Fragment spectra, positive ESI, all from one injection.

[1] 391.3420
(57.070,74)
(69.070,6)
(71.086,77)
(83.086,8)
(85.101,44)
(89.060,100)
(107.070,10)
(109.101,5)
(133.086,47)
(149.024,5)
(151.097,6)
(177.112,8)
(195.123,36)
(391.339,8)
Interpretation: Ion formula C22H47O5+; adduct and structure open. Likely class: Organooxygen compounds. Estimated probability 1.00. RT = 450 s.
Peak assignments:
- m/z 57.070 C4H9+
- m/z 69.070 C5H9+
- m/z 71.086 C5H11+
- m/z 83.086 C6H11+
- m/z 85.101 C6H13+
- m/z 107.070 C4H11O3+
- m/z 109.101 C8H13+
- m/z 151.097 C6H15O4+
- m/z 195.123 C8H19O5+
- m/z 391.339 precursor

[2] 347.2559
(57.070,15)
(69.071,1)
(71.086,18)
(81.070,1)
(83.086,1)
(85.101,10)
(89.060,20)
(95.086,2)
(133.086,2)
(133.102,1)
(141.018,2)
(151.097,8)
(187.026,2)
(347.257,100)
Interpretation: Ion formula C20H36NaO3+; adduct and structure open. This ion alone may not settle the call. Estimated probability 0.95. RT = 451 s.
Peak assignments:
- m/z 57.070 C4H9+
- m/z 69.071 C5H9+
- m/z 71.086 C5H11+
- m/z 81.070 C6H9+
- m/z 83.086 C6H11+
- m/z 85.101 C6H13+
- m/z 95.086 C7H11+
- m/z 347.257 precursor

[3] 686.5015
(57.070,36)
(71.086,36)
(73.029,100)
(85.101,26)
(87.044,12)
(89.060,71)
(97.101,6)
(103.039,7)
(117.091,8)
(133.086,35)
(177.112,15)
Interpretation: Ion C34H72NO12+, likely [M+NH4]+ of C34H68O12; structure open. Estimated probability 0.98. RT = 460 s.
Peak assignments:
- m/z 57.070 C4H9+
- m/z 71.086 C5H11+
- m/z 73.029 C3H5O2+
- m/z 85.101 C6H13+
- m/z 87.044 C4H7O2+
- m/z 89.060 C4H9O2+
- m/z 97.101 C7H13+
- m/z 103.039 C4H7O3+
- m/z 117.091 C6H13O2+
- m/z 133.086 C6H13O3+
- m/z 177.112 C8H17O4+
Structure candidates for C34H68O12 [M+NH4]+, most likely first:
- CCCCCCCCCCCCCOCCOCCOCCOCCOCCOCCOCCOCCOCCOCCC(=O)O (17%)
- CCCCCCCCCCCCCOCCOCCOCCOCCOCCOCCOCCOCCOCCOCCOC=O (in silico) (12%)
- not listed (71%)

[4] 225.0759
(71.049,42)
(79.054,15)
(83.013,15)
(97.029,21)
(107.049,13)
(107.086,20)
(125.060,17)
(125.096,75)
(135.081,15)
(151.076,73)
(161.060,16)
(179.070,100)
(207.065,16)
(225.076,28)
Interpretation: Ion formula C11H13O5+; adduct and structure open. Estimated probability 1.00. RT = 460 s.
Peak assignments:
- m/z 71.049 C4H7O+
- m/z 79.054 C6H7+
- m/z 83.013 C4H3O2+
- m/z 97.029 C5H5O2+
- m/z 107.049 C7H7O+
- m/z 107.086 C8H11+
- m/z 125.060 C7H9O2+
- m/z 125.096 C8H13O+ (loss of C3O4)
- m/z 135.081 C9H11O+ (loss of C2H2O4)
- m/z 151.076 C9H11O2+ (loss of C2H2O3)
- m/z 161.060 C10H9O2+ (loss of CH2O2 + H2O)
- m/z 179.070 C10H11O3+ (loss of CH2O2)
- m/z 207.065 C11H11O4+ (loss of H2O)
- m/z 225.076 precursor

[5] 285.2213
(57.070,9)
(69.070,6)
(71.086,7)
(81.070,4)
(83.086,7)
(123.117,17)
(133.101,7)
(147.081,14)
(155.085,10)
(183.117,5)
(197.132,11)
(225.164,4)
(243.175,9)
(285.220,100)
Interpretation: Ion C20H29O+, likely [M+H]+ of C20H28O; structure open. Estimated probability 0.79. RT = 473 s.
Peak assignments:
- m/z 57.070 C4H9+
- m/z 69.070 C5H9+
- m/z 71.086 C5H11+
- m/z 81.070 C6H9+
- m/z 83.086 C6H11+
- m/z 123.117 C9H15+
- m/z 133.101 C10H13+
- m/z 147.081 C10H11O+
- m/z 155.085 C12H11+
- m/z 183.117 C14H15+
- m/z 197.132 C15H17+ (loss of C5H12O)
- m/z 225.164 C17H21+ (loss of C3H8O)
- m/z 243.175 C17H23O+ (loss of C3H6)
- m/z 285.220 precursor
Structure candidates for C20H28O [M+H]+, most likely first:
- 7-Dehydroabietanone, CC(C)c1ccc2c(c1)C(=O)CC1C(C)(C)CCCC21C (49%)
- not listed (51%)

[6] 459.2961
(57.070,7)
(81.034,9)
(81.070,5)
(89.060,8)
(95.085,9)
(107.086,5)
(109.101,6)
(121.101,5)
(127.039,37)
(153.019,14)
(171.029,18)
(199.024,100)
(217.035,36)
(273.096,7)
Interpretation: Ion C24H43O8+, likely [M+H]+ of C24H42O8; structure open. Estimated probability 0.93. RT = 483 s.
Peak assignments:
- m/z 57.070 C4H9+
- m/z 81.034 C5H5O+
- m/z 81.070 C6H9+
- m/z 89.060 C4H9O2+
- m/z 95.085 C7H11+
- m/z 107.086 C8H11+
- m/z 109.101 C8H13+
- m/z 121.101 C9H13+
- m/z 127.039 C6H7O3+
- m/z 153.019 C7H5O4+
- m/z 171.029 C7H7O5+
- m/z 199.024 C8H7O6+
- m/z 217.035 C8H9O7+
- m/z 273.096 C12H17O7+
Structure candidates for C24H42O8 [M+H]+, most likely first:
- tetrabutyl butane-1,2,3,4-tetracarboxylate, CCCCOC(=O)CC(C(=O)OCCCC)C(CC(=O)OCCCC)C(=O)OCCCC (37%)
- tetrakis(2-methylpropyl) butane-1,2,3,4-tetracarboxylate, CC(C)COC(=O)CC(C(=O)OCC(C)C)C(CC(=O)OCC(C)C)C(=O)OCC(C)C (13%)
- tetrabutan-2-yl butane-1,2,3,4-tetracarboxylate, CCC(C)OC(=O)CC(C(=O)OC(C)CC)C(CC(=O)OC(C)CC)C(=O)OC(C)CC (4%)
- tetratert-butyl butane-1,2,3,4-tetracarboxylate, CC(C)(C)OC(=O)CC(C(=O)OC(C)(C)C)C(CC(=O)OC(C)(C)C)C(=O)OC(C)(C)C (3%)
- not listed (43%)

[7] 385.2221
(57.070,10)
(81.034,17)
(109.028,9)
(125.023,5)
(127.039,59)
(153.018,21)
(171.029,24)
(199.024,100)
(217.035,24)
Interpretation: Ion C20H33O7+, likely [M+H]+ of C20H32O7; structure open. Estimated probability 0.90. RT = 483 s.
Peak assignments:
- m/z 57.070 C4H9+
- m/z 81.034 C5H5O+
- m/z 109.028 C6H5O2+
- m/z 125.023 C6H5O3+
- m/z 127.039 C6H7O3+
- m/z 153.018 C7H5O4+
- m/z 171.029 C7H7O5+
- m/z 199.024 C8H7O6+
- m/z 217.035 C8H9O7+

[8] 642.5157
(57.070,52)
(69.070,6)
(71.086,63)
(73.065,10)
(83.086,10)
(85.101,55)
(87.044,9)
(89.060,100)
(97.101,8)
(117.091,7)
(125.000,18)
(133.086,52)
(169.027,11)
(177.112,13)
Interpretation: Ion C33H72NO10+, likely [M+NH4]+ of C33H68O10; structure open. Likely class: Organooxygen compounds. Estimated probability 0.97. RT = 493 s.
Peak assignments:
- m/z 57.070 C4H9+
- m/z 69.070 C5H9+
- m/z 71.086 C5H11+
- m/z 73.065 C4H9O+
- m/z 83.086 C6H11+
- m/z 85.101 C6H13+
- m/z 87.044 C4H7O2+
- m/z 89.060 C4H9O2+
- m/z 97.101 C7H13+
- m/z 117.091 C6H13O2+
- m/z 133.086 C6H13O3+
- m/z 177.112 C8H17O4+
Structure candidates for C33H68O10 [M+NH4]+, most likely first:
- CCCCCCCCCCCCCCCOCCOCCOCCOCCOCCOCCOCCOCCOCCO (30%)
- not listed (70%)

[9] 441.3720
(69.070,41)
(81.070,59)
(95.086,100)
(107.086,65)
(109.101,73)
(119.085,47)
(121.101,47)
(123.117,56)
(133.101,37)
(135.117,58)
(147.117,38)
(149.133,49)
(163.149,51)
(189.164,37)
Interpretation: No annotation. RT = 502 s

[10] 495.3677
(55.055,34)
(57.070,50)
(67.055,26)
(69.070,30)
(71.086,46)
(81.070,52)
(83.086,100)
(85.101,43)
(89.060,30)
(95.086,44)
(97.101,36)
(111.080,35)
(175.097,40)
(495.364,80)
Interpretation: No annotation. RT = 506 s

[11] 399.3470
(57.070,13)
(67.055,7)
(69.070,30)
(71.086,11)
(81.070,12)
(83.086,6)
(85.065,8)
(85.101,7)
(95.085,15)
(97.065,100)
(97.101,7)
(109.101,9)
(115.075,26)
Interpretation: Ion C24H47O4+, likely [M+H]+ of C24H46O4; structure open. Estimated probability 0.85. RT = 506 s.
Peak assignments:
- m/z 57.070 C4H9+
- m/z 67.055 C5H7+
- m/z 69.070 C5H9+
- m/z 71.086 C5H11+
- m/z 81.070 C6H9+
- m/z 83.086 C6H11+
- m/z 85.065 C5H9O+
- m/z 85.101 C6H13+
- m/z 95.085 C7H11+
- m/z 97.065 C6H9O+
- m/z 97.101 C7H13+
- m/z 109.101 C8H13+
- m/z 115.075 C6H11O2+

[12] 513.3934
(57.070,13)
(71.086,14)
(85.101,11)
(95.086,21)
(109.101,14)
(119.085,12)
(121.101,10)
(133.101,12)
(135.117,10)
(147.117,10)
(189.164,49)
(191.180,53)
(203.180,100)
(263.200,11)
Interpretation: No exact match. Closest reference: Oleanolic acid 3-acetate, CC(=O)OC1CCC2(C)C(CCC3(C)C2CC=C2C4CC(C)(C)CCC4(C(=O)O)CCC23C)C1(C)C ([M+H]+ 499.3782), shifted by +14.0157 (+CH2). 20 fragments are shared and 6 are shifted. Likely C33H52O4, observed as [M+H]+. Most simply one more CH2 (methylated form or homolog), position undetermined. The formula is firmer than the structure. RT = 524 s.
Peak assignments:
- m/z 95.086 C7H11+
- m/z 109.101 C8H13+
- m/z 119.085 C9H11+
- m/z 121.101 C9H13+
- m/z 133.101 C10H13+
- m/z 135.117 C10H15+
- m/z 147.117 C11H15+
- m/z 189.164 C14H21+
- m/z 191.180 C14H23+
- m/z 203.180 C15H23+
- m/z 263.200 C17H27O2+

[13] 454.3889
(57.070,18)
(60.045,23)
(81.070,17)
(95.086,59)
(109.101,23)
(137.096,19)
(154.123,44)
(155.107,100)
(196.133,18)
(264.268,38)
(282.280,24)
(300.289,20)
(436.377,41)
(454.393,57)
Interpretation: Unknown. RT = 535 s

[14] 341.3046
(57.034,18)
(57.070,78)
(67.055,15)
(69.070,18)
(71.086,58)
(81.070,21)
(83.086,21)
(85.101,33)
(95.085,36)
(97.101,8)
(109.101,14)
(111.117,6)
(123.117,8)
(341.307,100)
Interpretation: Ion formula C21H41O3+; adduct and structure open. Estimated probability 1.00. RT = 538 s.
Peak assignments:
- m/z 57.034 C3H5O+
- m/z 57.070 C4H9+
- m/z 67.055 C5H7+
- m/z 69.070 C5H9+
- m/z 71.086 C5H11+
- m/z 81.070 C6H9+
- m/z 83.086 C6H11+
- m/z 85.101 C6H13+
- m/z 95.085 C7H11+
- m/z 97.101 C7H13+
- m/z 109.101 C8H13+
- m/z 111.117 C8H15+
- m/z 123.117 C9H15+
- m/z 341.307 precursor

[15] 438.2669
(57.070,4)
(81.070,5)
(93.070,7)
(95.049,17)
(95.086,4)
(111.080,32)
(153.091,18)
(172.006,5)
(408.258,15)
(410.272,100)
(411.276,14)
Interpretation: Best formula C24H39NO4S as [M+H]+; not identified further. RT = 546 s.
Peak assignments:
- m/z 57.070 C4H9+
- m/z 81.070 C6H9+
- m/z 93.070 C7H9+
- m/z 95.049 C6H7O+
- m/z 95.086 C7H11+
- m/z 111.080 C7H11O+
- m/z 153.091 C9H13O2+
- m/z 172.006 C6H6NO3S+
- m/z 408.258 C23H38NO3S+ (loss of CH2O)
- m/z 410.272 C23H40NO3S+ (loss of CO)

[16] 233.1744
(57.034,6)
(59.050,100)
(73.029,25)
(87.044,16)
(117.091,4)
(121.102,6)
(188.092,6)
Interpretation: Ion formula C12H25O4+; adduct and structure open. Estimated probability 1.00. RT = 552 s.
Peak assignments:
- m/z 57.034 C3H5O+
- m/z 59.050 C3H7O+
- m/z 73.029 C3H5O2+
- m/z 87.044 C4H7O2+
- m/z 117.091 C6H13O2+
- m/z 121.102 C9H13+
Structure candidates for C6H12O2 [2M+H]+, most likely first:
- 2,2,4-Trimethyl-1,3-dioxolane, CC1COC(C)(C)O1 (30%)
- not listed (70%)

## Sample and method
Acquired on: Q Exactive
Method: C18 RP-UHPLC Q Exactive positive
Run type: blank
Project: Mass Spectrometric Assessment of Swabs Used for Sample Collection
